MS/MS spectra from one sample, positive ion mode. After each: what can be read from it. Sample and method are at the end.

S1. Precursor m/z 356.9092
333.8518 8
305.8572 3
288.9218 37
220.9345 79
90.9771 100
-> No annotation. tR 38 s.

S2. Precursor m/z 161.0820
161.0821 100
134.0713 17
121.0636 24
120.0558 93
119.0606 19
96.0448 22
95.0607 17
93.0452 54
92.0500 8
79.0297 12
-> The ion is C8H9N4+. tR 6 s.
Peak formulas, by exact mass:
79.0297 C4H3N2+ (C4H6N2 lost)
92.0500 C6H6N+ (C2H3N3 lost)
93.0452 C5H5N2+ (C3H4N2 lost)
95.0607 C5H7N2+ (C3H2N2 lost)
119.0606 C7H7N2+ (CH2N2 lost)
120.0558 C6H6N3+ (C2H3N lost)
121.0636 C6H7N3+•
134.0713 C7H8N3+ (HCN lost)
161.0821 precursor

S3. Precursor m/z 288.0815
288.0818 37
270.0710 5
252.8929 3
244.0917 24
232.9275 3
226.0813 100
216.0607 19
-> Unknown. tR 42 s.

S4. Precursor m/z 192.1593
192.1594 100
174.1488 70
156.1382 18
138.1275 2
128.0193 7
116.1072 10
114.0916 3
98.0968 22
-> [M+H]+ of Triisopropanolamine (C9H21NO3); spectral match. CC(O)CN(CC(C)O)CC(C)O. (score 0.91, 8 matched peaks). tR 53 s.
Peak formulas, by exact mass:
98.0968 C6H12N+ (C3H10O3 lost)
114.0916 C6H12NO+ (C3H10O2 lost)
116.1072 C6H14NO+ (C3H8O2 lost)
138.1275 C9H16N+ (3 H2O lost)
156.1382 C9H18NO+ (2 H2O lost)
174.1488 C9H20NO2+ (H2O lost)
192.1594 precursor

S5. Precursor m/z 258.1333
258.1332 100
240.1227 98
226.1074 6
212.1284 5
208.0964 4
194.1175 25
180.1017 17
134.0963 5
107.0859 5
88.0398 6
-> C12H20NO5+; most likely C12H19NO5 as [M+H]+. No structure assigned. Class: Carboxylic acids and derivatives. tR 50 s.
Peak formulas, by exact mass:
88.0398 C3H6NO2+
107.0859 C8H11+
134.0963 C9H12N+
180.1017 C10H14NO2+ (C2H6O3 lost)
194.1175 C11H16NO2+ (CH2O2 + H2O lost)
208.0964 C11H14NO3+ (CH6O2 lost)
212.1284 C11H18NO3+ (CH2O2 lost)
226.1074 C11H16NO4+ (CH4O lost)
240.1227 C12H18NO4+ (H2O lost)
258.1332 precursor

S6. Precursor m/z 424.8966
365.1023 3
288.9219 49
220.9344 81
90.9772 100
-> No confident match or formula. tR 38 s.

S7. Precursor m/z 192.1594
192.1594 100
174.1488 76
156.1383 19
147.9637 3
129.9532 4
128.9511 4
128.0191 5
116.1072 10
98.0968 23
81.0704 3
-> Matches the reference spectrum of Triisopropanolamine. Formula C9H21NO3, ion [M+H]+, structure CC(O)CN(CC(C)O)CC(C)O. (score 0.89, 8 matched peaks). tR 47 s.
Peak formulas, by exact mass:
81.0704 C6H9+
98.0968 C6H12N+ (C3H10O3 lost)
116.1072 C6H14NO+ (C3H8O2 lost)
156.1383 C9H18NO+ (2 H2O lost)
174.1488 C9H20NO2+ (H2O lost)
192.1594 precursor

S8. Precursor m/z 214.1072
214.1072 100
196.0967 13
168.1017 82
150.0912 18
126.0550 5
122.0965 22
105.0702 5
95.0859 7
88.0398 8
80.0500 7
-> C10H15NO4, seen as [M+H]+. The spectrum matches kainic acid, C=C(C)C1CNC(C(=O)O)C1CC(=O)O (MSI level 2). Isomers are not excluded. tR 80 s.
Peak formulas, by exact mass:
80.0500 C5H6N+
88.0398 C3H6NO2+
95.0859 C7H11+
105.0702 C8H9+
122.0965 C8H12N+ (C2H4O4 lost)
126.0550 C6H8NO2+ (C4H8O2 lost)
150.0912 C9H12NO+ (CH2O2 + H2O lost)
168.1017 C9H14NO2+ (CH2O2 lost)
196.0967 C10H14NO3+ (H2O lost)
214.1072 precursor

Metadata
Instrument: Q Exactive
Study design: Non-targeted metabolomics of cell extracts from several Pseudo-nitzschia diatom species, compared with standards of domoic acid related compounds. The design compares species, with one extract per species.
This injection: material: standard kainic acid; method: Q Exactive, positive mode, top5 DDA; run type: standard
Title: Pseudonitzschia Cell Extracts 191228
